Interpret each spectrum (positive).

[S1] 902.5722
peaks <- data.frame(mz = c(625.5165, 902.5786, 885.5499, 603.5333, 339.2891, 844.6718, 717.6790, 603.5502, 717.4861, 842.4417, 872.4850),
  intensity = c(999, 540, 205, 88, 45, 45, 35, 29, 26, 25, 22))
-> Fragments are those of a phosphatidylinositol. Mass fits PI 38:5, C47H81O13P, as [M+NH4]+. Observed at 325 s.
Assigned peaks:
  339.2891 C21H39O3+
  603.5333 C39H71O4+
  885.5499 C47H82O13P+ (NH3 lost)
  902.5786 precursor

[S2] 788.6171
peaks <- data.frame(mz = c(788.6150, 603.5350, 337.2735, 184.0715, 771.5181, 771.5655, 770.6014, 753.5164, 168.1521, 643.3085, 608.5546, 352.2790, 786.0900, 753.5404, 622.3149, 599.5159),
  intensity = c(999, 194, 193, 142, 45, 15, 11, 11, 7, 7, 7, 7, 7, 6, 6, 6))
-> PC 36:1, C44H86NO8P, [M+H]+; phosphatidylcholine by its class-specific fragments. Observed at 282 s.
Assigned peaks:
  337.2735 C21H37O3+
  603.5350 C39H71O4+
  770.6014 C44H85NO7P+ (H2O lost)
  788.6150 precursor

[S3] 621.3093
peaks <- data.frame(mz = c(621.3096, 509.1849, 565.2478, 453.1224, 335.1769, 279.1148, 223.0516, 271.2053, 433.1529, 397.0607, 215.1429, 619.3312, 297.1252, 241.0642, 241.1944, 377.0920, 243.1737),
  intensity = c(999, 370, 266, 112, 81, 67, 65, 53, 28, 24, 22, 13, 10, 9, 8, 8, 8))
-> Ion C33H51O7P2+, likely [M+H]+ of C33H50O7P2; structure open. Class: Benzene and substituted derivatives. Confidence 0.94. Observed at 277 s.
Possible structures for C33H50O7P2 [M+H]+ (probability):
  CC(C)(C)c1ccc(OP2OCC3(CO2)COP(=O)(Oc2ccc(C(C)(C)C)cc2C(C)(C)C)OC3)c(C(C)(C)C)c1 0.30
  CC(C)(C)c1ccc(OP2(=O)OCC3(CO2)COP(=O)(c2ccc(C(C)(C)C)cc2C(C)(C)C)OC3)c(C(C)(C)C)c1 (in silico) 0.04
  none of these 0.66
Assigned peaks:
  215.1429 C15H19O+
  223.0516 C11H12O3P+
  271.2053 C19H27O+
  397.0607 C17H19O7P2+
  433.1529 C19H31O7P2+
  453.1224 C21H27O7P2+
  509.1849 C25H35O7P2+
  565.2478 C29H43O7P2+ (C4H8 lost)
  621.3096 precursor

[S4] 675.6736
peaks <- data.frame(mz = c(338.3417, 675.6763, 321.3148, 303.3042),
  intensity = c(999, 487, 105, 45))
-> Composition C44H87N2O2+; not identified further. Class: Fatty Acyls. Confidence 0.98. Observed at 274 s.
Assigned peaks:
  303.3042 C22H39+
  321.3148 C22H41O+
  338.3417 C22H44NO+
  675.6763 precursor

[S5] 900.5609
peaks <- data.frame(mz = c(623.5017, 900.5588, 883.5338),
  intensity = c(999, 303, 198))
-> Ion C47H83NO13P+, likely [M+NH4]+ of C47H79O13P; structure open. Class: Glycerophospholipids. Confidence 1.00. Observed at 310 s.
Assigned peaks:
  883.5338 C47H80O13P+ (NH3 lost)
  900.5588 precursor

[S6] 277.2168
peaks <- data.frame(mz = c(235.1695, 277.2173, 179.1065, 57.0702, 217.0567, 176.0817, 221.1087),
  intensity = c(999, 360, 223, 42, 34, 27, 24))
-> Ion C18H29O2+, likely [M+H]+ of C18H28O2; structure open. Confidence 0.97. Observed at 319 s.
Assigned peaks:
  57.0702 C4H9+
  179.1065 C11H15O2+ (C7H14 lost)
  235.1695 C15H23O2+ (C3H6 lost)
  277.2173 precursor

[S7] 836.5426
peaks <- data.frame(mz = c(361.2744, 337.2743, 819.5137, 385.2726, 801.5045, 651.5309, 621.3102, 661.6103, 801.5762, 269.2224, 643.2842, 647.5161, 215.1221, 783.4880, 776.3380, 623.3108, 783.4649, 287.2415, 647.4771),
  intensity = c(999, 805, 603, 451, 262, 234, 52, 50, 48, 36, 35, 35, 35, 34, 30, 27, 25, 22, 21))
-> Ion C46H79NO10P+, likely [M+NH4]+ of C46H75O10P; structure open. Class: Glycerophospholipids. Confidence 0.96. Observed at 280 s.
Assigned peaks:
  337.2743 C21H37O3+
  361.2744 C23H37O3+
  801.5045 C46H74O9P+ (H2O + NH3 lost)
  819.5137 C46H76O10P+ (NH3 lost)

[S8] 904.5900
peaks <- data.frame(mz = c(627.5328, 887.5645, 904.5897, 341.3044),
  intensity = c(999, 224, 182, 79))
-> Ion C47H87NO13P+, likely [M+NH4]+ of C47H83O13P; structure open. Class: Glycerophospholipids. Confidence 0.99. Observed at 353 s.
Assigned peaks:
  341.3044 C21H41O3+
  627.5328 C41H71O4+
  887.5645 C47H84O13P+ (NH3 lost)
  904.5897 precursor

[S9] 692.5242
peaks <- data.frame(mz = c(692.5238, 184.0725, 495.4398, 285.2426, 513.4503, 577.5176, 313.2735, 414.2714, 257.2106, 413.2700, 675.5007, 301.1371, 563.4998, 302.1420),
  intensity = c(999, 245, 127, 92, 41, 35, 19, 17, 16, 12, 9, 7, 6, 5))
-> PC 29:0, C37H74NO8P, [M+H]+; phosphatidylcholine by its class-specific fragments. Sum composition; the individual chains are not resolved. Observed at 352 s.
Assigned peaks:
  184.0725 C5H15NO4P+
  257.2106 C15H29O3+
  285.2426 C17H33O3+
  313.2735 C19H37O3+
  495.4398 C31H59O4+
  513.4503 C31H61O5+
  692.5238 precursor

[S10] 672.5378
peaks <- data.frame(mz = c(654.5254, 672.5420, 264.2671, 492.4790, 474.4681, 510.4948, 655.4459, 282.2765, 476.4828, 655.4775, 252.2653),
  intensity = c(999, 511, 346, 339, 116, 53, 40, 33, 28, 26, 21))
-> Fragments are those of a hexosylceramide. Mass fits HexCer 18:1;O2/14:0, C38H73NO8, as [M+H]+. Observed at 331 s.
Assigned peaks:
  264.2671 C18H34N+
  474.4681 C32H60NO+
  492.4790 C32H62NO2+
  672.5420 precursor

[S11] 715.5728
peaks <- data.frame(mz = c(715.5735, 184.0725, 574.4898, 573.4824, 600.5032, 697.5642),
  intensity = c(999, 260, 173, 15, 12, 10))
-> Level 3: SM 35:2;O2 | C40H79N2O6P | [M+H]+. Observed at 352 s.
Assigned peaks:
  184.0725 C5H15NO4P+
  715.5735 precursor

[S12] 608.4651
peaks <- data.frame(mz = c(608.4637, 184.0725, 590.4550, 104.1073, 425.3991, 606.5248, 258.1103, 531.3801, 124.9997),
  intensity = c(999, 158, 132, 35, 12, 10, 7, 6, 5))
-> lysophosphatidylcholine; LPC 24:0; C32H66NO7P; [M+H]+. Observed at 320 s.
Assigned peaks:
  104.1073 C5H14NO+
  184.0725 C5H15NO4P+
  258.1103 C8H21NO6P+
  425.3991 C27H53O3+
  590.4550 C32H65NO6P+ (H2O lost)
  608.4637 precursor

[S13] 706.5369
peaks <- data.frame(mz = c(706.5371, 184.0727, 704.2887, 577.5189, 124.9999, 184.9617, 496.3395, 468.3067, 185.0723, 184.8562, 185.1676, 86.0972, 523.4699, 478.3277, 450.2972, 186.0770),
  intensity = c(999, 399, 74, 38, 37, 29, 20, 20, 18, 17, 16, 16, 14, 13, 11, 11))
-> PC 30:0, C38H76NO8P, [M+H]+; phosphatidylcholine by its class-specific fragments. Observed at 365 s.
Assigned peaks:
  124.9999 C2H6O4P+
  184.0727 C5H15NO4P+
  468.3067 C22H47NO7P+
  496.3395 C24H51NO7P+
  577.5189 C37H69O4+
  706.5371 precursor

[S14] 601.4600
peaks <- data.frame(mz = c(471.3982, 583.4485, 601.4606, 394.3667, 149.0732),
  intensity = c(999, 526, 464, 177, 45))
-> Ion C33H65N2O5S+, likely [M+H]+ of C33H64N2O5S; structure open. Class: Fatty Acyls. Confidence 0.99. Observed at 352 s.
Possible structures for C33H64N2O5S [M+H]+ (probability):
  CCCCCCCCCCCCCCCCCCCCCC(=O)SCCNC(=O)CCNC(=O)C(O)C(C)(C)CO (in silico) 0.19
  none of these 0.81
Assigned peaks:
  149.0732 C5H13N2OS+
  394.3667 C25H48NO2+
  471.3982 C27H55N2O2S+
  583.4485 C33H63N2O4S+ (H2O lost)
  601.4606 precursor

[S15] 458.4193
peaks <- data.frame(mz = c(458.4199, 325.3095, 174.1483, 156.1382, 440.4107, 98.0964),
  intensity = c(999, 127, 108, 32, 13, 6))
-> Ion C27H56NO4+, likely [M+H]+ of C27H55NO4; structure open. Class: Fatty Acyls. Confidence 0.94. Observed at 302 s.
Possible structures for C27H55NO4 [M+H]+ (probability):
  CCCCCCCCCCCCCCCCCC(=O)OC(C)CN(CC(C)O)CC(C)O (in silico) 0.10
  none of these 0.90
Assigned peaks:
  98.0964 C6H12N+
  156.1382 C9H18NO+
  174.1483 C9H20NO2+
  325.3095 C21H41O2+
  440.4107 C27H54NO3+ (H2O lost)
  458.4199 precursor

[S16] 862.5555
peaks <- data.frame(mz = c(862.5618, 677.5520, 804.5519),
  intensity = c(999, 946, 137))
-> phosphatidylserine; PS 42:7; C48H80NO10P; [M+H]+. Only the total of carbons and double bonds is known. Observed at 358 s.
Assigned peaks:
  804.5519 C46H79NO8P+ (C2H2O2 lost)
  862.5618 precursor

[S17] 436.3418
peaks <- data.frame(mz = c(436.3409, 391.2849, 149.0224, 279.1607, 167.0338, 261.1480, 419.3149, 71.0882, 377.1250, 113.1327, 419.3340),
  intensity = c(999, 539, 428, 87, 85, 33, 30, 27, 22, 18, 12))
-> Ion C26H46NO4+, likely [M+NH4]+ of C26H42O4; structure open. Class: Benzene and substituted derivatives. Confidence 0.94. Observed at 314 s.
Assigned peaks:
  149.0224 C8H5O3+
  167.0338 C8H7O4+
  391.2849 C24H39O4+ (C2H7N lost)
  419.3149 C26H43O4+ (NH3 lost)
  436.3409 precursor

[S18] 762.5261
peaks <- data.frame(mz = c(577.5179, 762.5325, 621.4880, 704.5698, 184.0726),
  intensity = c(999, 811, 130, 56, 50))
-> phosphatidylserine; PS 34:1; C40H76NO10P; [M+H]+. Observed at 353 s.
Assigned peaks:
  577.5179 C37H69O4+
  762.5325 precursor

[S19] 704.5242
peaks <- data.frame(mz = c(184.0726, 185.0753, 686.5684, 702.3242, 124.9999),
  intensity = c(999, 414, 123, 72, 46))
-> Lipid: PC 30:1 (C38H74NO8P, [M+H]+). Observed at 354 s.
Assigned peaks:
  124.9999 C2H6O4P+
  184.0726 C5H15NO4P+

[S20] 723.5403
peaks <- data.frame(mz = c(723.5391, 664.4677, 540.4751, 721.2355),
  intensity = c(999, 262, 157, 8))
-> Ion C39H77N2NaO6P+, likely [M+Na]+ of C39H77N2O6P; structure open. Class: Sphingolipids. Confidence 0.97. Observed at 325 s.
Assigned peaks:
  664.4677 C36H68NNaO6P+ (C3H9N lost)
  723.5391 precursor

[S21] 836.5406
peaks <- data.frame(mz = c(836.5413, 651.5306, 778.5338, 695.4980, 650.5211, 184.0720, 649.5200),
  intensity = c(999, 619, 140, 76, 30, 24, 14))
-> PS 40:6, C46H78NO10P, [M+H]+; phosphatidylserine by its class-specific fragments. Sum composition; the individual chains are not resolved. Observed at 338 s.
Assigned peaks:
  695.4980 C40H72O7P+
  778.5338 C44H77NO8P+ (C2H2O2 lost)
  836.5413 precursor

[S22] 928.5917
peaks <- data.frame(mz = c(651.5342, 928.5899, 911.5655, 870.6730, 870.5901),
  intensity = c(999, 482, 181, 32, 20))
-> [M+NH4]+ of PI 40:6, C49H83O13P (rule-based lipid annotation). Sum composition; the individual chains are not resolved. Observed at 351 s.
Assigned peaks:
  911.5655 C49H84O13P+ (NH3 lost)
  928.5899 precursor

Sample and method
Organism or sample type: Mus musculus
Treatment: high-fat diet, diet reversed to control
Material: sciatic nerve
Time: 24 weeks of age
Strain: C57BL/6
Data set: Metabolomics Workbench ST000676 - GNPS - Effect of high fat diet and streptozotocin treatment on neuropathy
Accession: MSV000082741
